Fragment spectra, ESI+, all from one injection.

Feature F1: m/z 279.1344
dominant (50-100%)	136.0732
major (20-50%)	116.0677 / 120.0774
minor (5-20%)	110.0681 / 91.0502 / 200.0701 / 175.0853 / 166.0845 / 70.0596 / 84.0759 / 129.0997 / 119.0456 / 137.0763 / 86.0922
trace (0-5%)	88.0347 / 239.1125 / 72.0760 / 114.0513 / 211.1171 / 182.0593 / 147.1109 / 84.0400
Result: Ion C14H19N2O4+, likely [M+H]+ of C14H18N2O4; structure open. Likely class: Carboxylic acids and derivatives. Retention time: 1.0 min.
Ranked candidates for C14H18N2O4 [M+H]+: tyrosyl-proline, NC(Cc1ccc(O)cc1)C(=O)N1CCCC1C(=O)O, p=0.14; something else, p=0.86
Peak assignments: 200.0701 C12H10NO2+ (C2H9NO2 lost); 175.0853 C10H11N2O+; 119.0456 C3H7N2O3+; 91.0502 C2H7N2O2+

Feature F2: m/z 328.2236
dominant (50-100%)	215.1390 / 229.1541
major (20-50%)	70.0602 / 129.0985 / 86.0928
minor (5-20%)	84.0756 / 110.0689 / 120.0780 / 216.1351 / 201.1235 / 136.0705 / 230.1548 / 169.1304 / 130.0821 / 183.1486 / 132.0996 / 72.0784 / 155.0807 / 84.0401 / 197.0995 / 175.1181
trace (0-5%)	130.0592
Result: Ion C16H30N3O4+, likely [M+H]+ of C16H29N3O4; structure open. Retention time: 3.1 min.
Ranked candidates for C16H29N3O4 [M+H]+: Diprotin B, CC(C)CC(NC(=O)C1CCCN1C(=O)C(N)C(C)C)C(=O)O, p=0.11; CCC(C)C(NC(=O)C1CCCN1C(=O)C(N)C(C)C)C(=O)O, p=0.09; something else, p=0.80
Peak assignments: 229.1541 C11H21N2O3+ (C5H9NO lost); 215.1390 C10H19N2O3+; 201.1235 C9H17N2O3+; 183.1486 C10H19N2O+; 155.0807 C7H11N2O2+

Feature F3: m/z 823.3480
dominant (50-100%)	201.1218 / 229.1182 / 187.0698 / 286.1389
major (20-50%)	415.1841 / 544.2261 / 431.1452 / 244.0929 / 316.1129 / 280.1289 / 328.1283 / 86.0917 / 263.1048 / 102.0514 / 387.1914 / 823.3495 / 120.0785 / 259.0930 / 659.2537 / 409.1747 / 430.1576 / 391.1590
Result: Ion C35H51N8O15+, likely [M+H]+ of C35H50N8O15; structure open. Retention time: 3.7 min.
Ranked candidates for C35H50N8O15 [M+H]+: CC(C)CC(NC(=O)C(N)CC(=O)O)C(=O)NCC(=O)NC(CCC(=O)O)C(=O)NC(CCC(=O)O)C(=O)NC(CC(N)=O)C(=O)NC(Cc1ccccc1)C(=O)O, p=0.11; something else, p=0.89
Peak assignments: 823.3495 C35H51N8O15+ precursor; 201.1218 C9H17N2O3+; 187.0698 C7H11N2O4+

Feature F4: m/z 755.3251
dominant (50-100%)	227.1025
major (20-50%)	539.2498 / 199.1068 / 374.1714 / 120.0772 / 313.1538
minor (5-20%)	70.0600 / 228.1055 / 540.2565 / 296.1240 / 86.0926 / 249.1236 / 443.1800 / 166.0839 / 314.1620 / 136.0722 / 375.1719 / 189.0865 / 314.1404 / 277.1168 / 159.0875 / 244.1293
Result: Ion C36H47N6O12+, likely [M+H]+ of C36H46N6O12; structure open. Retention time: 4.4 min.
Ranked candidates for C36H46N6O12 [M+H]+: NC(CO)C(=O)NC(CCC(=O)O)C(=O)N1CCCC1C(=O)NC(CCC(=O)O)C(=O)NC(Cc1ccccc1)C(=O)NC(Cc1ccccc1)C(=O)O (in silico), p=0.11; something else, p=0.89
Peak assignments: 313.1538 C18H21N2O3+; 296.1240 C13H18N3O5+; 277.1168 C14H17N2O4+; 249.1236 C13H17N2O3+; 244.1293 C10H18N3O4+; 199.1068 C9H15N2O3+; 189.0865 C7H13N2O4+; 159.0875 C5H11N4O2+

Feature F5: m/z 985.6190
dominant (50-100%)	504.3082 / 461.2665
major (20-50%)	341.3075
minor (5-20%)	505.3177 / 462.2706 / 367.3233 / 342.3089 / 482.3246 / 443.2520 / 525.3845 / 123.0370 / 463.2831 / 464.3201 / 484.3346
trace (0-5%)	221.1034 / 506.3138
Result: Ion formula C46H96N2NaO14P2+; adduct and structure open. Likely class: Glycerophospholipids. Retention time: 8.5 min.

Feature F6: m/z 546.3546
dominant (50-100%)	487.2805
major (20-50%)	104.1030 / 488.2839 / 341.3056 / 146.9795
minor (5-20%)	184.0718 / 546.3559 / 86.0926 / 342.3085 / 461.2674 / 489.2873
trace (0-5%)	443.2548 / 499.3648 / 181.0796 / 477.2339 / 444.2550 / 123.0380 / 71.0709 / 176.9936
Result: Ion formula C26H54NNaO7P+; adduct and structure open. Retention time: 8.5 min.
Peak assignments: 546.3559 C26H54NNaO7P+ precursor; 487.2805 C23H45NaO7P+ (C3H9N lost); 341.3056 C21H41O3+

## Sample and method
Organism or sample type: Homo sapiens
Mass spectrometer: maXis
Study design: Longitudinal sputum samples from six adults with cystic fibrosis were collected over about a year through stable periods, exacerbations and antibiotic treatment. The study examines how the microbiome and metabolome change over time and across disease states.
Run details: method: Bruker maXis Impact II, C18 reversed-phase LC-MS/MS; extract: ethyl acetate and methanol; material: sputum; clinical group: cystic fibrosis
Study: Longitudinal CF Sputum Samples
Keywords: Cystic Fibrosis
